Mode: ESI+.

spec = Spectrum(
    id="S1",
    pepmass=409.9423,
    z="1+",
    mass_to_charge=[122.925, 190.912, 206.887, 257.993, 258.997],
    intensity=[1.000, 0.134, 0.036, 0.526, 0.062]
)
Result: No confident match or formula. Observed at 4.6 min.

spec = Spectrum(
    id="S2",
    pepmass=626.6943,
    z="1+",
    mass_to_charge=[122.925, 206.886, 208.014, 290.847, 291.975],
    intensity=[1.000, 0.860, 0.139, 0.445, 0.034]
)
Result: No confident match or formula. Observed at 4.7 min.

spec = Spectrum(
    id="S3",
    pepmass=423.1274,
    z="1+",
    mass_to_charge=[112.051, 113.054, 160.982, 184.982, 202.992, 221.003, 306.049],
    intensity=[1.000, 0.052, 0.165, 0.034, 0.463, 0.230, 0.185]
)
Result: Unknown. Observed at 4.8 min.

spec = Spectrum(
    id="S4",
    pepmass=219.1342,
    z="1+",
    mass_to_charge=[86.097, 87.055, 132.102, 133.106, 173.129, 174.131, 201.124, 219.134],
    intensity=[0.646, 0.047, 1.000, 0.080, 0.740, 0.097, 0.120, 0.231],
    label=["C5H12N+", "C3H7N2O+", "C6H14NO2+ (C3H5NO2 lost)", "", "C8H17N2O2+ (CH2O2 lost)", "", "C9H17N2O3+ (H2O lost)", "C9H19N2O4+ (precursor)"]
)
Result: Serylleucine, C9H18N2O4, [M+H]+, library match (level 2). SMILES CC(C)CC(NC(=O)C(N)CO)C(=O)O Isomers are not excluded. Compound class: Organic acids and derivatives / Carboxylic acids and derivatives. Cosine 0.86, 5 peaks. Observed at 4.8 min.

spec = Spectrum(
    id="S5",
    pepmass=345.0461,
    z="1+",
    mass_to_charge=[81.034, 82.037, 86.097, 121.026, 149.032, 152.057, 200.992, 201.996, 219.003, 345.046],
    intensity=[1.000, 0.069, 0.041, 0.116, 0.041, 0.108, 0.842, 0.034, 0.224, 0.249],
    label=["C5H5O+", "", "", "C5H6NaO2+", "C5H6N2NaO2+", "", "C5H7NaO5P+", "", "", "C10H15N2NaO8P+ (precursor)"]
)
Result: Thymidine 5'-monophosphate, C10H15N2O8P, [M+Na]+, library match (level 2). SMILES Cc1cn(C2CC(O)C(COP(=O)(O)O)O2)c(=O)[nH]c1=O. Class: Nucleosides, nucleotides, and analogues / Pyrimidine nucleotides. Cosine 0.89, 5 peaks. Observed at 4.9 min.

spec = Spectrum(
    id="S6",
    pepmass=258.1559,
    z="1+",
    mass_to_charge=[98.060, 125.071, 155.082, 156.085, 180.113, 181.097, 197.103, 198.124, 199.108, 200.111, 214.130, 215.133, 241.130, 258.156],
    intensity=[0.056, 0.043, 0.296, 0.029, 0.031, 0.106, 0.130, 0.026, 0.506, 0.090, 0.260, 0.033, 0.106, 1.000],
    label=["C5H8NO+", "C6H9N2O+", "C7H11N2O2+", "", "C9H14N3O+ (CH6N2O2 lost)", "C9H13N2O2+ (CH7N3O lost)", "C8H13N4O2+ (C2H7NO lost)", "C9H16N3O2+ (CH4N2O lost)", "C9H15N2O3+ (CH5N3 lost)", "", "C8H16N5O2+ (C2H4O lost)", "", "C10H17N4O3+ (NH3 lost)", "C10H20N5O3+ (precursor)"]
)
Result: C10H20N5O3+; most likely C10H19N5O3 as [M+H]+. No structure assigned. Confidence 0.97. Observed at 4.9 min.
Possible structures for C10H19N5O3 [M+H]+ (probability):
- 0.13 CC(O)C1NC(=O)C(CCCNC(=N)N)NC1=O (in silico)
- 0.87 not listed

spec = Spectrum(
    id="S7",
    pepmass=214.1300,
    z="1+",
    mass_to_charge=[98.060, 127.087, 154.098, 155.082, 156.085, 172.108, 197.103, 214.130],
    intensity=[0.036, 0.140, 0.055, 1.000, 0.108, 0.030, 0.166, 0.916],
    label=["", "C6H11N2O+ (C2H5N3O lost)", "C7H12N3O+ (CH4N2O lost)", "C7H11N2O2+ (CH5N3 lost)", "", "", "C8H13N4O2+ (NH3 lost)", "C8H16N5O2+ (precursor)"]
)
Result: The ion is C8H16N5O2+. Likely class: Carboxylic acids and derivatives. Confidence 1.00. Observed at 4.9 min.

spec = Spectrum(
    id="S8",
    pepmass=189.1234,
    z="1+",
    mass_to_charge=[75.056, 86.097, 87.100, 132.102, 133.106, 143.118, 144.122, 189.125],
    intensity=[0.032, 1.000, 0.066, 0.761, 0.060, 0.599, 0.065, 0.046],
    label=["", "C5H12N+", "", "C6H14NO2+ (C2H3NO lost)", "", "C7H15N2O+ (CH2O2 lost)", "", "C8H17N2O3+ (precursor)"]
)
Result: C8H17N2O3+; most likely C8H16N2O3 as [M+H]+. No structure assigned. Likely class: Carboxylic acids and derivatives. Confidence 0.97. Observed at 5.0 min.
Possible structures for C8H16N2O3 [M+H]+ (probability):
- 0.15 Gly-Ile, CCC(C)C(NC(=O)CN)C(=O)O
- 0.12 Gly-Leu, CC(C)CC(NC(=O)CN)C(=O)O
- 0.73 not listed

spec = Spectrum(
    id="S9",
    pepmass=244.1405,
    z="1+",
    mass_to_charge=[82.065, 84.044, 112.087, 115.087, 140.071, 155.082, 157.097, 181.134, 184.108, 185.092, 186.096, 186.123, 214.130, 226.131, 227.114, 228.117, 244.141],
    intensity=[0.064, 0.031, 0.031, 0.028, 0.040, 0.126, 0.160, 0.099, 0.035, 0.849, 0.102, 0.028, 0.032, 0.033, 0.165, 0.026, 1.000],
    label=["C5H8N+", "", "", "", "C7H10NO2+", "C7H11N2O2+ (C2H7N3O lost)", "C7H13N2O2+ (C2H5N3O lost)", "", "C8H14N3O2+ (CH4N2O lost)", "C8H13N2O3+ (CH5N3 lost)", "", "", "", "", "C9H15N4O3+ (NH3 lost)", "", "C9H18N5O3+ (precursor)"]
)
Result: C9H18N5O3+; most likely C9H17N5O3 as [M+H]+. No structure assigned. Likely class: Carboxylic acids and derivatives. Confidence 0.98. Observed at 5.0 min.
Possible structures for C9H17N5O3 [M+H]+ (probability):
- 0.11 N=C(N)NCCCC1NC(=O)C(CO)NC1=O (in silico)
- 0.89 not listed

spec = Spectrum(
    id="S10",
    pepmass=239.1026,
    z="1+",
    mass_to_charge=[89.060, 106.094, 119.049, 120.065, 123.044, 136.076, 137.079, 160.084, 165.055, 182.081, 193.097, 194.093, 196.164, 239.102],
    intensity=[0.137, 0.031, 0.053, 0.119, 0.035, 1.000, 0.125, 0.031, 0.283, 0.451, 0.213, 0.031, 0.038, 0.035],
    label=["", "", "C8H7O+", "", "C7H7O2+", "C8H10NO+ tyrosine immonium", "", "", "C9H9O3+ (C2H6N2O lost)", "C9H12NO3+ (C2H3NO lost)", "C10H13N2O2+ (CH2O2 lost)", "", "", "C11H15N2O4+ (precursor)"]
)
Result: [M+H]+, C11H14N2O4, NCC(=O)NC(Cc1ccc(O)cc1)C(=O)O, Gly-Tyr [level 2]. Class: Carboxylic acids and derivatives. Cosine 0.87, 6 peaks. Observed at 5.0 min.

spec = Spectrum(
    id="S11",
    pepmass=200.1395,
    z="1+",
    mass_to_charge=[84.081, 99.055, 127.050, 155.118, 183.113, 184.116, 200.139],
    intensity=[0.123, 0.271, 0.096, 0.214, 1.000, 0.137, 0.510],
    label=["C5H10N+", "C4H7N2O+", "C5H7N2O2+ (C4H11N lost)", "C8H15N2O+ (CH3NO lost)", "C9H15N2O2+ (NH3 lost)", "", "C9H18N3O2+ (precursor)"]
)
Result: The ion is C9H18N3O2+. Confidence 1.00. Observed at 5.0 min.
Possible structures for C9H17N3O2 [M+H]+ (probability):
- 0.42 3-(4-aminobutyl)-6-methylpiperazine-2,5-dione, CC1NC(=O)C(CCCCN)NC1=O
- 0.58 not listed

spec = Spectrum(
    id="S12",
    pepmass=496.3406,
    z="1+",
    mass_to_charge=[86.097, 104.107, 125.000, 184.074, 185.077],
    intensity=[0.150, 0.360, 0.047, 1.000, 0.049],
    label=["C5H12N+", "C5H14NO+", "C2H6O4P+", "C5H15NO4P+", ""]
)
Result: lysophosphatidylcholine; LPC 16:0; C24H50NO7P; [M+H]+. Branching and the place of the chain on the backbone are not determined. Observed at 5.1 min.

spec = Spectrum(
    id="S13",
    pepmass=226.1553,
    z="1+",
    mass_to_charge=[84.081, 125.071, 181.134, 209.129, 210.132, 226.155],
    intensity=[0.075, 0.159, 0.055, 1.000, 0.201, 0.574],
    label=["C5H10N+", "C6H9N2O+", "C10H17N2O+ (CH3NO lost)", "C11H17N2O2+ (NH3 lost)", "", "C11H20N3O2+ (precursor)"]
)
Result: C11H20N3O2+; most likely C11H19N3O2 as [M+H]+. No structure assigned. Likely class: Carboxylic acids and derivatives. Confidence 0.98. Observed at 5.1 min.
Possible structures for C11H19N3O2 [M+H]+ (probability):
- 0.40 NCCCCC1NC(=O)C2CCCN2C1=O
- 0.60 not listed

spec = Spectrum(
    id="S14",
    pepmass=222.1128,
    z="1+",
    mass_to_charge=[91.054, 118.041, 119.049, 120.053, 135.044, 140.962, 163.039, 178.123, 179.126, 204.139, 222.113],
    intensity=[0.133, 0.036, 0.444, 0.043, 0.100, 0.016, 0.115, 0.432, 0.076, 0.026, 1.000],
    label=["C7H7+", "", "C8H7O+", "", "C8H7O2+ (C4H9NO lost)", "", "C9H7O3+ (C3H9N lost)", "C11H16NO+ (CO2 lost)", "", "", "C12H16NO3+ (precursor)"]
)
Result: The ion is C12H16NO3+. Confidence 1.00. Observed at 5.2 min.

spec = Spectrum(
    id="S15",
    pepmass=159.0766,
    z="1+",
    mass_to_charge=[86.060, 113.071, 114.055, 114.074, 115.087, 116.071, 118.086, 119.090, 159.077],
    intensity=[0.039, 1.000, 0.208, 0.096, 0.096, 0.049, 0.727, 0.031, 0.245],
    label=["", "C5H9N2O+ (CH2O2 lost)", "C5H8NO2+ (CH3NO lost)", "", "C5H11N2O+ (CO2 lost)", "C5H10NO2+ (HNCO lost)", "", "", "C6H11N2O3+ (precursor)"]
)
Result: The ion is C6H11N2O3+. Likely class: Carboxylic acids and derivatives. May be an in-source fragment. Confidence 1.00. Observed at 5.5 min.

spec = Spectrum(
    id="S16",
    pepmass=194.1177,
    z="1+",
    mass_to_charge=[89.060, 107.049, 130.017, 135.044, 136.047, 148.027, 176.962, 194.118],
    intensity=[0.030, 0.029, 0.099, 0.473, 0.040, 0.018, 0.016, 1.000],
    label=["", "C7H7O+ (C4H9NO lost)", "", "C8H7O2+ (C3H9N lost)", "", "", "", "C11H16NO2+ (precursor)"]
)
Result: The ion is C11H16NO2+. Confidence 0.99. Observed at 5.7 min.

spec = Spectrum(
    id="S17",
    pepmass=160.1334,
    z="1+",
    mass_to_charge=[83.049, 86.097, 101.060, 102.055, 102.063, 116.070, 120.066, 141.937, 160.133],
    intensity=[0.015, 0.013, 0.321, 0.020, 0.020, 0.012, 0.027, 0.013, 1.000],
    label=["C5H7O+ (C3H11NO lost)", "", "C5H9O2+ (C3H9N lost)", "C4H8NO2+ (C4H10 lost)", "", "", "", "", "C8H18NO2+ (precursor)"]
)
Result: The ion is C8H18NO2+. Confidence 0.99. Observed at 5.7 min.
Possible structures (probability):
- 0.26 (2-hydroxy-4-oxopentyl)-trimethylazanium, CC(=O)CC(O)C[N+](C)(C)C as [M]+
- 0.13 methacholine, CC(=O)OC(C)C[N+](C)(C)C as [M]+
- 0.06 4-aminovaleric acid betaine, CC(CCC(=O)[O-])[N+](C)(C)C as [M+H]+
- 0.55 not listed

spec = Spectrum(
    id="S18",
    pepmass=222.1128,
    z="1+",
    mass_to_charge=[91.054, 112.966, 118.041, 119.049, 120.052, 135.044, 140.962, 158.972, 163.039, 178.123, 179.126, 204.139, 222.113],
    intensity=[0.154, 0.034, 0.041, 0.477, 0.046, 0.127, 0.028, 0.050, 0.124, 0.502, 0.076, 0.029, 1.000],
    label=["C7H7+", "", "", "C8H7O+", "", "C8H7O2+ (C4H9NO lost)", "", "", "C9H7O3+ (C3H9N lost)", "C11H16NO+ (CO2 lost)", "", "", "C12H16NO3+ (precursor)"]
)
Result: The ion is C12H16NO3+. Confidence 1.00. Observed at 5.7 min.

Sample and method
Organism: Homo sapiens
Acquired on: Q Exactive
Study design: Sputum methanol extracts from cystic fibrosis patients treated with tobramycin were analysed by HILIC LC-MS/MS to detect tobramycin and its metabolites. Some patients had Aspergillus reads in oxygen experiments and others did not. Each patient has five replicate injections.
Treatment: tobramycin
Extract: methanol, then water/methanol 4:1
Material: sputum
Clinical group: cystic fibrosis
Method: HILIC positive DDA Q Exactive
Study: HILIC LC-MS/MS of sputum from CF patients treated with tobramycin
Tags: Cystic fibrosis, HILIC, Sputum
Repository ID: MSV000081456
